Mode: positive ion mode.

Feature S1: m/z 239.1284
high (> 50 %): 163.0756 [C10H11O2+]
mid (15–50 %): 105.0341 [C7H5O+]
low (≤ 15 %): 106.0372	117.0915 [C6H13O2+]	164.0797
Best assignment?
C13H19O4+; most likely C13H18O4 as [M+H]+. No structure assigned. Class: Benzene and substituted derivatives. Confidence 1.00. It comes off at 4.0 min.
Chance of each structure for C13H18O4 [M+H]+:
- 30% 1-(2-hydroxypropoxy)propan-2-yl benzoate, CC(O)COCC(C)OC(=O)c1ccccc1
- 12% 3-(3-hydroxypropoxy)propyl benzoate, O=C(OCCCOCCCO)c1ccccc1
- 6% 2-(2-hydroxypropoxy)propyl benzoate, CC(O)COC(C)COC(=O)c1ccccc1
- 6% 1-(1-hydroxypropan-2-yloxy)propan-2-yl benzoate, CC(CO)OCC(C)OC(=O)c1ccccc1
- 3% 2-(1-hydroxypropan-2-yloxy)propyl benzoate, CC(CO)OC(C)COC(=O)c1ccccc1
- 43% none of these

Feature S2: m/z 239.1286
high (> 50 %): 163.0761 [C10H11O2+]
mid (15–50 %): 105.0340 [C7H5O+]
low (≤ 15 %): 106.0369	164.0804
What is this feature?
C13H19O4+; most likely C13H18O4 as [M+H]+. No structure assigned. Class: Benzene and substituted derivatives. Confidence 1.00. It comes off at 3.9 min.
Chance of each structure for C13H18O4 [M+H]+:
- 30% 1-(2-hydroxypropoxy)propan-2-yl benzoate, CC(O)COCC(C)OC(=O)c1ccccc1
- 12% 3-(3-hydroxypropoxy)propyl benzoate, O=C(OCCCOCCCO)c1ccccc1
- 6% 2-(2-hydroxypropoxy)propyl benzoate, CC(O)COC(C)COC(=O)c1ccccc1
- 6% 1-(1-hydroxypropan-2-yloxy)propan-2-yl benzoate, CC(CO)OCC(C)OC(=O)c1ccccc1
- 3% 2-(1-hydroxypropan-2-yloxy)propyl benzoate, CC(CO)OC(C)COC(=O)c1ccccc1
- 43% none of these

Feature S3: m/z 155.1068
high (> 50 %): 109.1021 [C8H13+]
mid (15–50 %): 137.0976 [C9H13O+]	155.1074 [precursor]
low (≤ 15 %): 79.0540	81.0332 [C5H5O+]	81.0693	93.0710 [C7H9+]	95.0468	95.0855 [C7H11+]	108.9842	110.1034	119.0881	131.9751
Annotation?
C9H15O2+; most likely C9H14O2 as [M+H]+. No structure assigned. Confidence 0.97. It comes off at 4.2 min.
Chance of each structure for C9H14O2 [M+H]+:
- 43% 2-nonen-4-olide, CCCCCC1C=CC(=O)O1
- 5% 2-butan-2-yl-2,3-dihydropyran-6-one, CCC(C)C1CC=CC(=O)O1
- 3% 2-butyl-3-methyl-2H-furan-5-one, CCCCC1OC(=O)C=C1C
- 49% none of these

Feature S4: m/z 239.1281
high (> 50 %): 163.0758 [C10H11O2+]
mid (15–50 %): 105.0344 [C7H5O+]
low (≤ 15 %): 106.0372	164.0795
What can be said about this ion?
C13H19O4+; most likely C13H18O4 as [M+H]+. No structure assigned. Confidence 1.00. It comes off at 3.9 min.
Chance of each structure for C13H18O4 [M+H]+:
- 30% 1-(2-hydroxypropoxy)propan-2-yl benzoate, CC(O)COCC(C)OC(=O)c1ccccc1
- 12% 3-(3-hydroxypropoxy)propyl benzoate, O=C(OCCCOCCCO)c1ccccc1
- 6% 2-(2-hydroxypropoxy)propyl benzoate, CC(O)COC(C)COC(=O)c1ccccc1
- 6% 1-(1-hydroxypropan-2-yloxy)propan-2-yl benzoate, CC(CO)OCC(C)OC(=O)c1ccccc1
- 3% 2-(1-hydroxypropan-2-yloxy)propyl benzoate, CC(CO)OC(C)COC(=O)c1ccccc1
- 43% none of these

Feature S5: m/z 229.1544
high (> 50 %): 86.0969 [C5H12N+]	116.0714 [C5H10NO2+]	229.1550 [precursor]
low (≤ 15 %): 98.0961 [C6H12N+]	105.0314	117.0738	128.9454	132.0996	135.9479	148.0119	157.0621 [C6H9N2O3+]	166.1227 [C10H16NO+]	182.0697	183.1214	184.1312	186.1334	193.1237	201.9773
Identity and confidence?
C11H21N2O3+; most likely C11H20N2O3 as [M+H]+. No structure assigned. Confidence 0.93. It comes off at 0.8 min.
Chance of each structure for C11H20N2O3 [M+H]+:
- 10% Leucylproline, CC(C)CC(N)C(=O)N1CCCC1C(=O)O
- 10% H-Ile-Pro-OH, CCC(C)C(N)C(=O)N1CCCC1C(=O)O
- 80% none of these

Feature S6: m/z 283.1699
high (> 50 %): 107.0490 [C7H7O+]
mid (15–50 %): 189.1279 [C13H17O+]	283.1719 [precursor]
low (≤ 15 %): 108.0534	121.0648	133.0630	147.0815 [C10H11O+]	175.1131	190.1318
Which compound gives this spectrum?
Ion formula C19H23O2+; adduct and structure open. Confidence 1.00. It comes off at 4.2 min.
Chance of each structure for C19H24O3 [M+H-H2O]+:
- 10% Centrolobol, Oc1ccc(CCCCC(O)CCc2ccc(O)cc2)cc1
- 90% none of these

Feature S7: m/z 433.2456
high (> 50 %): 125.0973 [C8H13O+]	189.1123 [C9H17O4+]	227.1293 [C12H19O4+]	245.1395 [C12H21O5+]	415.2326 [C21H35O8+]
mid (15–50 %): 97.1015 [C7H13+]	171.1015 [C9H15O3+]	228.1296	397.2245 [C21H33O7+]	398.2302 [C21H34O7+•]	416.2439 [C21H36O8+•]	433.2494 [precursor]
low (≤ 15 %): 109.1020 [C8H13+]	175.1116 [C12H15O+]	295.1530	417.2347	431.1638	431.1968
Best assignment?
Ion formula probably C21H37O9+. It comes off at 4.2 min.

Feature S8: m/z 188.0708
high (> 50 %): 146.0611 [C9H8NO+]	188.0717 [precursor]
mid (15–50 %): 144.0810 [C10H10N+]
low (≤ 15 %): 109.0688	118.0653 [C8H8N+]	119.9740	128.0782	128.1104	141.0711	143.0747	144.0265	146.9562	159.9665	162.0412	169.0880	170.0644	181.9082	184.0352
Identity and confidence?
Ion formula C11H10NO2+; adduct and structure open. Confidence 0.99. It comes off at 0.9 min.

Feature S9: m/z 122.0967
high (> 50 %): 105.0708 [C8H9+]
mid (15–50 %): 122.0940
low (≤ 15 %): 77.0410	106.0739	116.9615
Which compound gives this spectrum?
Ion formula C8H12N+; adduct and structure open. Confidence 1.00. It comes off at 0.7 min.

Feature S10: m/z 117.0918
high (> 50 %): 117.0929 [precursor]
mid (15–50 %): 75.0452 [C3H7O2+]	89.0601 [C4H9O2+]
low (≤ 15 %): 81.0707 [C6H9+]	87.0445 [C4H7O2+]	88.0755	90.0651	99.0836	101.0588	107.0699
Which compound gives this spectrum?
C6H13O2+; most likely C6H12O2 as [M+H]+. No structure assigned. Class: Fatty Acyls. Confidence 0.95. It comes off at 3.3 min.
Chance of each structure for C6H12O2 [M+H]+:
- 37% hexanoate, CCCCCC(=O)O
- 7% 4-Methylvaleric acid, CC(C)CCC(=O)O
- 4% 2-Methylvaleric Acid, CCCC(C)C(=O)O
- 3% 2,2-dimethylbutyric acid, CCC(C)(C)C(=O)O
- 3% 2-ethylbutyric acid, CCC(CC)C(=O)O
- 46% none of these

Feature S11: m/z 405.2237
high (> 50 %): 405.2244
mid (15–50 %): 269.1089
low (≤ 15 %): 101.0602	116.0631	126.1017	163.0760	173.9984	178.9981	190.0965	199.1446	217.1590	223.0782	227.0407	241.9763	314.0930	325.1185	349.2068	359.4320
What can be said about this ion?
Not annotated. It comes off at 3.8 min.

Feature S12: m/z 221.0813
high (> 50 %): 147.0814 [C10H11O+]	221.0812 [precursor]
mid (15–50 %): 151.0392 [C8H7O3+]	175.0755 [C11H11O2+]	193.0880	203.0723 [C12H11O3+]
low (≤ 15 %): 105.0695 [C8H9+]	115.0545 [C9H7+]	119.0862 [C9H11+]	131.0548	133.0670	148.0837	157.0661 [C11H9O+]	159.0457 [C10H7O2+]	159.0923	160.0462	177.0923 [C11H13O2+]	185.0559
Annotation?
Ion formula C12H13O4+; adduct and structure open. Confidence 1.00. It comes off at 3.3 min.

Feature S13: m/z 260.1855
high (> 50 %): 99.0442 [C5H7O2+]	260.1858 [precursor]
mid (15–50 %): 201.1094
low (≤ 15 %): 100.0519	116.1068 [C6H14NO+]	125.0955	132.1047	158.1172	162.9892	165.0719	171.0917	181.0806	200.1085	223.1385	225.1612	234.0973	241.0823	250.0943
What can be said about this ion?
Ion formula C13H26NO4+; adduct and structure open. Confidence 0.97. It comes off at 2.5 min.

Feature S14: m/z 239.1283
high (> 50 %): 163.0759 [C10H11O2+]
mid (15–50 %): 105.0340 [C7H5O+]
low (≤ 15 %): 106.0380	164.0797
What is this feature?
C13H19O4+; most likely C13H18O4 as [M+H]+. No structure assigned. Confidence 1.00. It comes off at 3.9 min.
Chance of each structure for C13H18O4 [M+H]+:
- 30% 1-(2-hydroxypropoxy)propan-2-yl benzoate, CC(O)COCC(C)OC(=O)c1ccccc1
- 12% 3-(3-hydroxypropoxy)propyl benzoate, O=C(OCCCOCCCO)c1ccccc1
- 6% 2-(2-hydroxypropoxy)propyl benzoate, CC(O)COC(C)COC(=O)c1ccccc1
- 6% 1-(1-hydroxypropan-2-yloxy)propan-2-yl benzoate, CC(CO)OCC(C)OC(=O)c1ccccc1
- 3% 2-(1-hydroxypropan-2-yloxy)propyl benzoate, CC(CO)OC(C)COC(=O)c1ccccc1
- 43% none of these

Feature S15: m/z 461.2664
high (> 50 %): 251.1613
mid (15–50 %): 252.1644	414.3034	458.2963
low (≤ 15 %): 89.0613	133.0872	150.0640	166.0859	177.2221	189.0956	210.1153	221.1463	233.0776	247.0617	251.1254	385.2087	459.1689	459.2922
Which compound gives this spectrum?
Unknown. It comes off at 3.3 min.

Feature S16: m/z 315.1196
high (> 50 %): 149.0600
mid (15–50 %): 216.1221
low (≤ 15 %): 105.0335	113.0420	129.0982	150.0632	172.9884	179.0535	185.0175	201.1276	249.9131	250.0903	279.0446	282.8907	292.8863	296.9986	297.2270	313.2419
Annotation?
Unknown. It comes off at 1.4 min.

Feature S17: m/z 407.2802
high (> 50 %): 353.2480 [C24H33O2+]
mid (15–50 %): 95.0846	125.0974 [C8H13O+]	171.1178 [C13H15+]	307.2419 [C23H31+]	335.2354	354.2561 [C24H34O2+•]	371.2597 [C24H35O3+]	389.2725 [C24H37O4+]
low (≤ 15 %): 121.1027	133.1053	147.1197	197.1327 [C15H17+]	231.1742 [C16H23O+]	243.1376	244.1405	336.2406	405.2668
What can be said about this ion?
Ion formula C24H39O5+; adduct and structure open. Confidence 1.00. It comes off at 4.1 min.
Chance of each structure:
- 7% CC(CCC(=O)O)C1CCC2C3C(O)C(O)C4CC(O)CCC4(C)C3CC(O)C12C as [M+H-H2O]+
- 6% 3-alpha-7-beta-12-keto, CC(CCC(=O)O)C1CCC2C3C(O)CC4CC(O)CCC4(C)C3CC(=O)C12C as [M+H]+
- 5% 3alpha,12beta-Dihydroxy-11-oxo-5beta-cholan-24-oic Acid, CC(CCC(=O)O)C1CCC2C3CCC4CC(O)CCC4(C)C3C(=O)C(O)C12C as [M+H]+
- 4% 7-Ketodeoxycholic acid, CC(CCC(=O)O)C1CCC2C3C(=O)CC4CC(O)CCC4(C)C3CC(O)C12C as [M+H]+
- 78% none of these

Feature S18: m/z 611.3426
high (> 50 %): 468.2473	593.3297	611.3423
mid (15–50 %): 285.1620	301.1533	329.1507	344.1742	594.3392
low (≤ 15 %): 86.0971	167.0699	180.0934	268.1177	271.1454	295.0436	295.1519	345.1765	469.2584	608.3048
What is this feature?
No confident match or formula. It comes off at 3.4 min.

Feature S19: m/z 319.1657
high (> 50 %): 148.0763 [C9H10NO+]	166.0868 [C9H12NO2+]	194.0815 [C10H12NO3+]
mid (15–50 %): 273.1599 [C16H21N2O2+]	291.1657	301.1560 [C17H21N2O3+]	319.1646 [precursor]
low (≤ 15 %): 133.0889	134.0584	195.0760	198.0739	251.0605	259.1455 [C15H19N2O2+]	269.0753	289.1550 [C16H21N2O3+]	299.1483	302.1557	313.0567
Identity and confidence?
C17H23N2O4+; most likely C17H22N2O4 as [M+H]+. No structure assigned. Confidence 0.91. It comes off at 3.3 min.

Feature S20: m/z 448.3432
high (> 50 %): 430.3324 [C27H44NO3+]
mid (15–50 %): 431.3354	448.3497
low (≤ 15 %): 131.0854 [C10H11+]	161.1321	217.0821	221.1083	224.0946	255.2112 [C19H27+]	257.1891	276.9878	277.1872	315.1640	332.0937	333.1347	335.1500	393.2161	429.7033
Which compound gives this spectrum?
Ion formula C27H46NO4+; adduct and structure open. Confidence 0.92. It comes off at 3.4 min.

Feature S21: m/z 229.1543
high (> 50 %): 116.0710 [C5H10NO2+]	229.1550 [precursor]
mid (15–50 %): 86.0977 [C5H12N+]
low (≤ 15 %): 83.0470	88.0492	125.0977	140.0699	166.1213	168.0636	172.0454	177.9785	178.0934	180.0082	184.1350 [C10H18NO2+]	185.0710	188.1210	188.9344	209.1623
Identity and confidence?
C11H21N2O3+; most likely C11H20N2O3 as [M+H]+. No structure assigned. Confidence 0.93. It comes off at 0.8 min.
Chance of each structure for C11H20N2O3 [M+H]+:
- 14% Leucylproline, CC(C)CC(N)C(=O)N1CCCC1C(=O)O
- 14% H-Ile-Pro-OH, CCC(C)C(N)C(=O)N1CCCC1C(=O)O
- 72% none of these

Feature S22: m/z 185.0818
high (> 50 %): 185.0816 [precursor]
mid (15–50 %): 153.0551 [C8H9O3+]	154.0625 [C8H10O3+•]	170.0583 [C8H10O4+•]
low (≤ 15 %): 110.0362	111.0449 [C6H7O2+]	121.0977	125.0610 [C7H9O2+]	126.0665	127.0392 [C6H7O3+]	139.0392 [C7H7O3+]	140.0453	153.0280	155.0322	156.0364	166.0918	171.0616	173.0685
What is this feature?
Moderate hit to 3,4,5-Trimethoxyphenol, c1c(O)cc(OC)c(OC)c1OC; C9H12O4 as [M+H]+. The formula is firmer than the structure. It comes off at 2.5 min.

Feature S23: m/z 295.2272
high (> 50 %): 277.2175 [C18H29O2+]	295.2258 [precursor]
mid (15–50 %): 83.0867 [C6H11+]	95.0856 [C7H11+]	99.0803 [C6H11O+]	125.0941	151.1114	278.2227
low (≤ 15 %): 97.0980	113.0962	133.1023 [C10H13+]	139.1107	149.1346	161.1340 [C12H17+]	163.1122 [C11H15O+]	179.1442 [C12H19O+]	189.1133	259.2049
What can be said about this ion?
Tentative: FA 18:3;O (C18H30O3, [M+H]+). The places of the oxygens and of any double bond are not determined. It comes off at 4.1 min.

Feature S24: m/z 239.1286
high (> 50 %): 163.0757 [C10H11O2+]
mid (15–50 %): 105.0340 [C7H5O+]
low (≤ 15 %): 106.0370	117.0912 [C6H13O2+]	123.0443	164.0797
Best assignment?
C13H19O4+; most likely C13H18O4 as [M+H]+. No structure assigned. Confidence 1.00. It comes off at 4.0 min.
Chance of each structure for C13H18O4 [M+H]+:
- 30% 1-(2-hydroxypropoxy)propan-2-yl benzoate, CC(O)COCC(C)OC(=O)c1ccccc1
- 12% 3-(3-hydroxypropoxy)propyl benzoate, O=C(OCCCOCCCO)c1ccccc1
- 6% 2-(2-hydroxypropoxy)propyl benzoate, CC(O)COC(C)COC(=O)c1ccccc1
- 6% 1-(1-hydroxypropan-2-yloxy)propan-2-yl benzoate, CC(CO)OCC(C)OC(=O)c1ccccc1
- 3% 2-(1-hydroxypropan-2-yloxy)propyl benzoate, CC(CO)OC(C)COC(=O)c1ccccc1
- 43% none of these

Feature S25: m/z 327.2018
high (> 50 %): 89.0609 [C4H9O2+]	133.0867 [C6H13O3+]	327.2009 [precursor]
mid (15–50 %): 177.1132 [C8H17O4+]	309.1533
low (≤ 15 %): 87.0448 [C4H7O2+]	135.0883	161.0651	188.1038	210.1201	220.0493	229.1658	268.0378	277.0852	287.0720	293.1613 [C13H25O7+]	298.0863	325.1244
Annotation?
Best structure, with high confidence: heptaethylene glycol, OCCOCCOCCOCCOCCOCCOCCO (C14H30O8, [M+H]+). Confidence 1.00. It comes off at 2.2 min.
Chance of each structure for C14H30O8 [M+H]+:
- 100% heptaethylene glycol, OCCOCCOCCOCCOCCOCCOCCO
- 0% none of these

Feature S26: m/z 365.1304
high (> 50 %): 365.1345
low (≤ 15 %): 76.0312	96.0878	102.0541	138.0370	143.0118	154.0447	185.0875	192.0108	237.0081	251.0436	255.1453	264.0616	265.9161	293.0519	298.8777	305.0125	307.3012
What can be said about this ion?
No annotation. It comes off at 1.3 min.

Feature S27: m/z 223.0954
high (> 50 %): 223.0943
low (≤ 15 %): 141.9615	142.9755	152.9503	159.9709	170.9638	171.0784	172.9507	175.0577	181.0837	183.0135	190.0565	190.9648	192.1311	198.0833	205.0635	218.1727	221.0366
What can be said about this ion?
Unknown. It comes off at 1.6 min.

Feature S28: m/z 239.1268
high (> 50 %): 163.0759 [C10H11O2+]
mid (15–50 %): 105.0341 [C7H5O+]
low (≤ 15 %): 117.0916	164.0797
What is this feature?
C13H19O4+; most likely C13H18O4 as [M+H]+. No structure assigned. Confidence 1.00. It comes off at 4.0 min.
Chance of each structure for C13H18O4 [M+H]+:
- 30% 1-(2-hydroxypropoxy)propan-2-yl benzoate, CC(O)COCC(C)OC(=O)c1ccccc1
- 12% 3-(3-hydroxypropoxy)propyl benzoate, O=C(OCCCOCCCO)c1ccccc1
- 6% 2-(2-hydroxypropoxy)propyl benzoate, CC(O)COC(C)COC(=O)c1ccccc1
- 6% 1-(1-hydroxypropan-2-yloxy)propan-2-yl benzoate, CC(CO)OCC(C)OC(=O)c1ccccc1
- 3% 2-(1-hydroxypropan-2-yloxy)propyl benzoate, CC(CO)OC(C)COC(=O)c1ccccc1
- 43% none of these

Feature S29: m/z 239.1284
high (> 50 %): 163.0758 [C10H11O2+]
mid (15–50 %): 105.0343 [C7H5O+]
low (≤ 15 %): 106.0371	117.0916 [C6H13O2+]	123.0451	164.0791
Best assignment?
C13H19O4+; most likely C13H18O4 as [M+H]+. No structure assigned. Class: Benzene and substituted derivatives. Confidence 1.00. It comes off at 4.0 min.
Chance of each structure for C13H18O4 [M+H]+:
- 30% 1-(2-hydroxypropoxy)propan-2-yl benzoate, CC(O)COCC(C)OC(=O)c1ccccc1
- 12% 3-(3-hydroxypropoxy)propyl benzoate, O=C(OCCCOCCCO)c1ccccc1
- 6% 2-(2-hydroxypropoxy)propyl benzoate, CC(O)COC(C)COC(=O)c1ccccc1
- 6% 1-(1-hydroxypropan-2-yloxy)propan-2-yl benzoate, CC(CO)OCC(C)OC(=O)c1ccccc1
- 3% 2-(1-hydroxypropan-2-yloxy)propyl benzoate, CC(CO)OC(C)COC(=O)c1ccccc1
- 43% none of these

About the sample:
Mass spectrometer: maXis
Run type: blank
Dataset: Danone fermentation study
Accession: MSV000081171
